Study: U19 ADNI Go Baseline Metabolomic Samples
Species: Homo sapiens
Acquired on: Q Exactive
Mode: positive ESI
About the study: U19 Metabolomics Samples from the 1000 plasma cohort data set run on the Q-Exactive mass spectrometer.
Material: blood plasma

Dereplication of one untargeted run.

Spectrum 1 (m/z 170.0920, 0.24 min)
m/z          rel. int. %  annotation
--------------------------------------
68.050       2            C4H6N+
83.061       4            C4H7N2+ loss of C3H5NO2
84.045       2
84.960       2
85.076       1            C4H9N2+ loss of C3H3NO2
88.953       2
95.061       3            C5H7N2+ loss of C2H5NO2
96.068       51
97.072       2
97.076       15           C5H9N2+ loss of C2H3NO2
100.112      5
109.076      66           C6H9N2+ loss of CH3NO2
110.079      5
119.018      2
123.055      3
124.087      31           C6H10N3+ loss of CH2O2
125.071      20           C6H9N2O+ loss of CH3NO
125.090      3
126.102      29           C6H12N3+ loss of CO2
127.106      2
128.023      3
130.050      2
141.040      2
151.047      12
152.031      5
152.051      3
153.066      3            C7H9N2O2+ loss of NH3
170.092      100          C7H12N3O2+ precursor
Call: Formula C7H11N3O2, ion [M+H]+. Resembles 3-methylhistidine (Cn1cncc1CC(N)C(=O)O) but not peak for peak; possibly an isomer. The spectrum does not separate it from 1-Methyl-L-histidine (Cn1cnc(CC(N)C(=O)O)c1). (Organic acids and derivatives > Carboxylic acids and derivatives)

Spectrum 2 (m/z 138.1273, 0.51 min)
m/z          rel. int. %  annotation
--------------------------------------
54.948       1
55.935       2
56.965       1
58.066       1
70.066       1
70.942       3
72.938       2
74.097       7            C4H12N+ loss of C5H4
80.948       3
81.034       1
81.070       1
82.065       1            C5H8N+ loss of C4H8
88.953       1
88.969       1
90.948       1
93.070       4            C7H9+ loss of C2H7N
94.065       1
96.081       1            C6H10N+ loss of C3H6
98.060       1
105.070      1
110.060      1
111.055      3
111.968      9
113.964      3
116.966      4
116.972      1
121.101      24           C9H13+ loss of NH3
122.104      3
128.951      5
129.979      2
138.127      100          C9H16N+ precursor
Call: Composition C9H16N+; not identified further.

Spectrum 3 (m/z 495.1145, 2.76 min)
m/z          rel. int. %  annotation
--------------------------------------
80.948       7
122.066      6
143.031      18           C4H8NaO4+
263.223      6
375.073      41           C14H16N4NaO5S+
376.074      10
495.115      100          C18H24N4NaO9S+ precursor
Call: Ion C18H24N4NaO9S+, likely [M+Na]+ of C18H24N4O9S; structure open. Class: Benzene and substituted derivatives. This ion alone may not settle the call.

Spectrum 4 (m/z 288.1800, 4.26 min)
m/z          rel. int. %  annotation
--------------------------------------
69.034       7            C4H5O+
90.977       47
97.065       3
113.060      100          C6H9O2+
114.063      25
220.934      14
Call: Ion C14H26NO5+, likely [M+NH4]+ of C14H22O5; structure open.
